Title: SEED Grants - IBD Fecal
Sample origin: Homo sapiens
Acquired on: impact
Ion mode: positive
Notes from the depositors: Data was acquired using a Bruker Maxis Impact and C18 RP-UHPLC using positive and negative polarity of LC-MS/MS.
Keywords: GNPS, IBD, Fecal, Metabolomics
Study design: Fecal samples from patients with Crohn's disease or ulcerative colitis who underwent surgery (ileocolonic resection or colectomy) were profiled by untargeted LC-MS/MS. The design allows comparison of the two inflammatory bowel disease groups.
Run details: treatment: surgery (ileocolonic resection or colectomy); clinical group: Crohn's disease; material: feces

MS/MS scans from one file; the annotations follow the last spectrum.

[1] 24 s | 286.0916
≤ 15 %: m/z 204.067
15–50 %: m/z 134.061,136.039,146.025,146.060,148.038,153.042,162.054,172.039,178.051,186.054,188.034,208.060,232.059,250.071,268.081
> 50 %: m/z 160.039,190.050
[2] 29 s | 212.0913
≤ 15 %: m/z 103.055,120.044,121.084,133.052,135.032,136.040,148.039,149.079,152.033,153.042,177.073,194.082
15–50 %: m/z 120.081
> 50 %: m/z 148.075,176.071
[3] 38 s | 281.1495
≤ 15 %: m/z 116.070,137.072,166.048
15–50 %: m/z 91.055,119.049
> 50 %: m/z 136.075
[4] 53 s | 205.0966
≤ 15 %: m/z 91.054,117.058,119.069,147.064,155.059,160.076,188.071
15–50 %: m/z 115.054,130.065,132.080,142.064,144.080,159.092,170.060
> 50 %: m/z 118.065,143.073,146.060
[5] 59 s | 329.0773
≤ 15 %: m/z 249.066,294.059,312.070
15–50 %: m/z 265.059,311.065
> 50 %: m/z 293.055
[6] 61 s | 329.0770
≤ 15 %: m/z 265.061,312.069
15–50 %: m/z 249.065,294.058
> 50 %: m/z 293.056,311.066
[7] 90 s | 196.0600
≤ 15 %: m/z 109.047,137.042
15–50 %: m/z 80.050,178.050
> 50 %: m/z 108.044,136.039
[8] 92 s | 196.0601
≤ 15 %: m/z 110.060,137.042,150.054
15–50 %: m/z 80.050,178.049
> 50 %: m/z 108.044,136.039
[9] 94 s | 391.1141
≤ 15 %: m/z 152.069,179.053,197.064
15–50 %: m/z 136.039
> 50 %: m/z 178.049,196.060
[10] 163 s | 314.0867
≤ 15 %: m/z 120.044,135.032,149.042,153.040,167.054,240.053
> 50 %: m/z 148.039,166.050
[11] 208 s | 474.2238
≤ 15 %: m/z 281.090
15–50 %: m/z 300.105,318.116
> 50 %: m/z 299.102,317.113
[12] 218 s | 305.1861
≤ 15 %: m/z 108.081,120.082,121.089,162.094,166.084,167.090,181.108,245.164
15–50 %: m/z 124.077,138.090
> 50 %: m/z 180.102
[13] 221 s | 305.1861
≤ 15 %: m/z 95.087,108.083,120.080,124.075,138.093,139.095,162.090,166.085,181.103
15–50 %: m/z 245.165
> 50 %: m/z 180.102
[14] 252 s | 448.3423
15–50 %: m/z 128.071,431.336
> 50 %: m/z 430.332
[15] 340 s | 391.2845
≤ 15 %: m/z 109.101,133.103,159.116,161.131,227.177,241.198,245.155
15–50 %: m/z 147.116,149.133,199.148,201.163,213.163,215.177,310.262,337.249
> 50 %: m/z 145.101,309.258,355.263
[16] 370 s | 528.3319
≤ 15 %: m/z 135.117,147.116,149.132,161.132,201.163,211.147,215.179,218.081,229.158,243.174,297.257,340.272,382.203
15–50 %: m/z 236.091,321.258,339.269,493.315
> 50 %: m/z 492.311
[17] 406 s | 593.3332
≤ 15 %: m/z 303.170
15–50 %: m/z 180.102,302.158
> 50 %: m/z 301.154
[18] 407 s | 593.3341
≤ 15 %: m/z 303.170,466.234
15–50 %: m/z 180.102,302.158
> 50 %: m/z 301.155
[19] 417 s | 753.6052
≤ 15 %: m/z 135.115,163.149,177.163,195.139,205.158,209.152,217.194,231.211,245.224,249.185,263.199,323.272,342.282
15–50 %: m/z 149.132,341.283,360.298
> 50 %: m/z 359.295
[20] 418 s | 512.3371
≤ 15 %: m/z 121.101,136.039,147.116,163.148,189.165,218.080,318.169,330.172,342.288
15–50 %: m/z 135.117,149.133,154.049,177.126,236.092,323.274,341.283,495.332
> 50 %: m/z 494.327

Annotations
1 (286.0916): Ion C12H16NO7+, likely [M+H]+ of C12H15NO7; structure open. (p = 0.99).
Ranked candidates for C12H15NO7 [M+H]+: O=C(O)c1cccc(O)c1NCC(=O)C(O)C(O)CO (in silico) (0.13) | O=C(O)c1cccc(O)c1NCC1(O)OCC(O)C1O (in silico) (0.03) | something else (0.84)
Peak assignments: 268.081 = C12H14NO6+ | 250.071 = C12H12NO5+ | 232.059 = C12H10NO4+ | 208.060 = C10H10NO4+ | 190.050 = C10H8NO3+ | 188.034 = C10H6NO3+ | 186.054 = C11H8NO2+ | 178.051 = C9H8NO3+ | 172.039 = C10H6NO2+ | 162.054 = C9H8NO2+ | 160.039 = C9H6NO2+ | 148.038 = C8H6NO2+ | 146.060 = C9H8NO+ | 136.039 = C7H6NO2+
2 (212.0913): Level 3: C10H13NO4 | [M+H]+ | CC(O)CNc1c(O)cccc1C(=O)O or isomer.
Peak assignments: 194.082 = C10H12NO3+ | 176.071 = C10H10NO2+ | 148.075 = C9H10NO+ | 148.039 = C8H6NO2+ | 136.040 = C7H6NO2+ | 120.081 = C8H10N+
3 (281.1495): Tyrosyl-Valine, CC(C)C(NC(=O)C(N)Cc1ccc(O)cc1)C(=O)O or a close isomer (C14H20N2O4, [M+H]+). Likely class: Carboxylic acids and derivatives. (p = 0.98).
Ranked candidates for C14H20N2O4 [M+H]+: Tyrosyl-Valine, CC(C)C(NC(=O)C(N)Cc1ccc(O)cc1)C(=O)O (0.98) | something else (0.02)
Peak assignments: 137.072 = C7H9N2O+ | 136.075 = C8H10NO+ | 119.049 = C8H7O+ | 116.070 = C5H10NO2+ | 91.055 = C7H7+
4 (205.0966): C11H12N2O2, seen as [M+H]+. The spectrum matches Tryptophan, c1ccc2c(CC(N)C(=O)O)c[nH]c2c1 (MSI level 2).
Peak assignments: 188.071 = C11H10NO2+ | 170.060 = C11H8NO+ | 159.092 = C10H11N2+ tryptophan immonium | 146.060 = C9H8NO+ | 144.080 = C10H10N+ | 142.064 = C10H8N+ | 132.080 = C9H10N+ (*Cc1c[nH]c2ccccc12) | 130.065 = C9H8N+ indolylmethyl (quinolinium) | 118.065 = C8H8N+ (*c1c[nH]c2ccccc12) | 115.054 = C9H7+ | 91.054 = C7H7+
5 (329.0773): Ion C16H13N2O6+, likely [M+H]+ of C16H12N2O6; structure open. (p = 0.98).
Ranked candidates for C16H12N2O6 [M+H]+: Actinocin, Cc1c2oc3c(C)ccc(C(=O)O)c3nc-2c(C(=O)O)c(N)c1=O (0.11) | something else (0.89)
Peak assignments: 311.065 = C16H11N2O5+ | 293.055 = C16H9N2O4+ | 265.059 = C15H9N2O3+ | 249.066 = C15H9N2O2+
6 (329.0770): Ion C16H13N2O6+, likely [M+H]+ of C16H12N2O6; structure open.
Ranked candidates for C16H12N2O6 [M+H]+: Actinocin, Cc1c2oc3c(C)ccc(C(=O)O)c3nc-2c(C(=O)O)c(N)c1=O (0.11) | something else (0.89)
Peak assignments: 311.066 = C16H11N2O5+ | 293.056 = C16H9N2O4+ | 265.061 = C15H9N2O3+ | 249.065 = C15H9N2O2+
7 (196.0600): The ion is C9H10NO4+. Likely class: Benzene and substituted derivatives.
Peak assignments: 178.050 = C9H8NO3+ | 136.039 = C7H6NO2+ | 108.044 = C6H6NO+ | 80.050 = C5H6N+
8 (196.0601): The ion is C9H10NO4+. Likely class: Benzene and substituted derivatives. (p = 1.00).
Peak assignments: 178.049 = C9H8NO3+ | 150.054 = C8H8NO2+ | 136.039 = C7H6NO2+ | 110.060 = C6H8NO+ | 108.044 = C6H6NO+ | 80.050 = C5H6N+
9 (391.1141): The ion is C18H19N2O8+. Likely class: Benzene and substituted derivatives. (p = 1.00).
Peak assignments: 196.060 = C9H10NO4+ | 178.049 = C9H8NO3+ | 152.069 = C8H10NO2+ | 136.039 = C7H6NO2+
10 (314.0867): Ion C13H16NO8+, likely [M+H]+ of C13H15NO8; structure open. (p = 0.98).
Peak assignments: 166.050 = C8H8NO3+ | 153.040 = C4H9O6+ | 148.039 = C8H6NO2+ | 120.044 = C7H6NO+
11 (474.2238): The ion is C24H32N3O7+. (p = 0.96).
Peak assignments: 317.113 = C16H17N2O5+ | 299.102 = C16H15N2O4+ | 281.090 = C16H13N2O3+
12 (305.1861): The ion is C17H25N2O3+. (p = 0.98).
Peak assignments: 245.164 = C15H21N2O+ | 180.102 = C10H14NO2+ | 138.090 = C8H12NO+ | 120.082 = C8H10N+ | 108.081 = C7H10N+
13 (305.1861): The ion is C17H25N2O3+. (p = 0.98).
Peak assignments: 245.165 = C15H21N2O+ | 180.102 = C10H14NO2+ | 166.085 = C9H12NO2+ | 162.090 = C10H12NO+ | 124.075 = C7H10NO+ | 120.080 = C8H10N+
14 (448.3423): The ion is C27H46NO4+. Likely class: Steroids and steroid derivatives. (p = 1.00).
Peak assignments: 430.332 = C27H44NO3+ | 128.071 = C6H10NO2+
15 (391.2845): Level 2: 12-Ketolithocholic acid | C24H38O4 | [M+H]+ | O=C1CC2C(CCC3CC(O)CCC32C)C2CCC(C(C)CCC(=O)O)C12C. Belongs to Lipids and lipid-like molecules > Steroids and steroid derivatives.
Peak assignments: 355.263 = C24H35O2+ | 337.249 = C24H33O+ | 309.258 = C23H33+ | 245.155 = C16H21O2+ | 227.177 = C17H23+ | 213.163 = C16H21+ | 201.163 = C15H21+ | 199.148 = C15H19+ | 161.131 = C12H17+ | 159.116 = C12H15+ | 149.133 = C11H17+ | 147.116 = C11H15+ | 145.101 = C11H13+ | 109.101 = C8H13+
16 (528.3319): Ion C31H46NO6+, likely [M+H]+ of C31H45NO6; structure open. Likely class: Steroids and steroid derivatives.
Ranked candidates for C31H45NO6 [M+H]+: CC(CCC(=O)Nc1ccc(O)c(C(=O)O)c1)C1CCC2C3CCC4CC(O)CCC4(C)C3CC(O)C12C (in silico) (0.18) | CC(CCC(=O)Nc1ccc(O)c(C(=O)O)c1)C1CCC2C3C(O)CC4CC(O)CCC4(C)C3CCC12C (0.06) | something else (0.76)
Peak assignments: 492.311 = C31H42NO4+ | 382.203 = C23H28NO4+ | 339.269 = C24H35O+ | 321.258 = C24H33+ | 297.257 = C22H33+ | 243.174 = C17H23O+ | 236.091 = C12H14NO4+ | 229.158 = C16H21O+ | 218.081 = C12H12NO3+ | 215.179 = C16H23+ | 211.147 = C16H19+ | 201.163 = C15H21+ | 161.132 = C12H17+ | 149.132 = C11H17+ | 147.116 = C11H15+ | 135.117 = C10H15+
17 (593.3332): Ion C33H45N4O6+, likely [M+H]+ of C33H44N4O6; structure open. Likely class: Tetrapyrroles and derivatives. (p = 0.99).
Ranked candidates for C33H44N4O6 [M+H]+: Urobilinogen, CCC1=C(C)C(Cc2[nH]c(Cc3[nH]c(CC4NC(=O)C(C)=C4CC)c(C)c3CCC(=O)O)c(CCC(=O)O)c2C)NC1=O (0.45) | something else (0.55)
Peak assignments: 303.170 = C17H23N2O3+ | 301.154 = C17H21N2O3+ | 180.102 = C10H14NO2+
18 (593.3341): Ion C33H45N4O6+, likely [M+H]+ of C33H44N4O6; structure open. Likely class: Tetrapyrroles and derivatives. (p = 0.98).
Ranked candidates for C33H44N4O6 [M+H]+: Urobilinogen, CCC1=C(C)C(Cc2[nH]c(Cc3[nH]c(CC4NC(=O)C(C)=C4CC)c(C)c3CCC(=O)O)c(CCC(=O)O)c2C)NC1=O (0.45) | something else (0.55)
Peak assignments: 303.170 = C17H23N2O3+ | 301.155 = C17H21N2O3+ | 180.102 = C10H14NO2+
19 (753.6052): The ion is C48H81O6+. Likely class: Steroids and steroid derivatives.
Peak assignments: 359.295 = C24H39O2+ | 341.283 = C24H37O+ | 323.272 = C24H35+ | 263.199 = C17H27O2+ | 249.185 = C16H25O2+ | 245.224 = C18H29+ | 231.211 = C17H27+ | 217.194 = C16H25+ | 209.152 = C13H21O2+ | 205.158 = C14H21O+ | 195.139 = C12H19O2+ | 177.163 = C13H21+ | 163.149 = C12H19+ | 149.132 = C11H17+
20 (512.3371): The ion is C31H46NO5+. Likely class: Steroids and steroid derivatives.
Peak assignments: 494.327 = C31H44NO4+ | 341.283 = C24H37O+ | 330.172 = C19H24NO4+ | 323.274 = C24H35+ | 318.169 = C18H24NO4+ | 236.092 = C12H14NO4+ | 218.080 = C12H12NO3+ | 189.165 = C14H21+ | 177.126 = C12H17O+ | 163.148 = C12H19+ | 154.049 = C7H8NO3+ | 149.133 = C11H17+ | 147.116 = C11H15+ | 136.039 = C7H6NO2+ | 135.117 = C10H15+ | 121.101 = C9H13+
